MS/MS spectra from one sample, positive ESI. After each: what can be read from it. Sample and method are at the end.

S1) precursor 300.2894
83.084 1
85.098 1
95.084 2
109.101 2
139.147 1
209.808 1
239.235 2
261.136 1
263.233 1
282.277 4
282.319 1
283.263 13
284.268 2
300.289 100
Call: Fragments: 283.263 C18H35O2+, 282.277 C18H36NO+, 239.235 C16H31O+. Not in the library, but it fragments like Arachidoyl Ethanolamide (CCCCCCCCCCCCCCCCCCCC(=O)NCCO) offset by -56.0626 = -C4H8. (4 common, 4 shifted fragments) Likely C18H37NO2, observed as [M+H]+. The formula is firmer than the structure. Elutes at 6.8 min.

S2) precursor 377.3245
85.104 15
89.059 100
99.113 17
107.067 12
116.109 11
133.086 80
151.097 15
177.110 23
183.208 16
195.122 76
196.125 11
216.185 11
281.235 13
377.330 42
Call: Peaks explained: 195.122 C8H19O5+, 183.208 C13H27+. C21H45O5+; most likely C21H44O5 as [M+H]+. No structure assigned. Elutes at 7.0 min.
Chance of each structure for C21H44O5 [M+H]+: 2-[2-[2-(2-tridecoxyethoxy)ethoxy]ethoxy]ethanol, CCCCCCCCCCCCCOCCOCCOCCOCCO 0.43; 2-[2-[2-[2-(11-methyldodecoxy)ethoxy]ethoxy]ethoxy]ethanol, CC(C)CCCCCCCCCCOCCOCCOCCOCCO 0.05; not listed 0.52

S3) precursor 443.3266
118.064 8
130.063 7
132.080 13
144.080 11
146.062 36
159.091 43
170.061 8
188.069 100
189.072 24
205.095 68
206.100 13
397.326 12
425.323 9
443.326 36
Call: Marker ions: 159.091 tryptophan immonium. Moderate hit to C16:0 N-Acyl Tryptophan, CCCCCCCCCCCCCCCC(=O)NC(Cc1c[nH]c2ccccc12)C(=O)O; C27H42N2O3 as [M+H]+. The formula is firmer than the structure. Chain isomers are possible. Elutes at 7.3 min.

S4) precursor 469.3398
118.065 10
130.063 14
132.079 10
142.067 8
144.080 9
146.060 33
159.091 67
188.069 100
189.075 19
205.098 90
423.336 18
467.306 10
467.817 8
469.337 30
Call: C29H45N2O3+; most likely C29H44N2O3 as [M+H]+. No structure assigned. Class: Carboxylic acids and derivatives. Elutes at 7.5 min.

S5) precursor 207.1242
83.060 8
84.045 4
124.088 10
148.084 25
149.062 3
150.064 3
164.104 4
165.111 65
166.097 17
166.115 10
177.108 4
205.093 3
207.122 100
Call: C10H15N4O+; most likely C10H14N4O as [M+H]+. No structure assigned. Elutes at 9.4 min.

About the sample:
Sample origin: Homo sapiens
Acquired on: maXis
Study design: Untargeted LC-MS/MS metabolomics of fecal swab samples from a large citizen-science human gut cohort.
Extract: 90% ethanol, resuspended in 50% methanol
Material: feces
Clinical group: unhealthy (not otherwise specified)
Project: AmericanGut3K dataset
MassIVE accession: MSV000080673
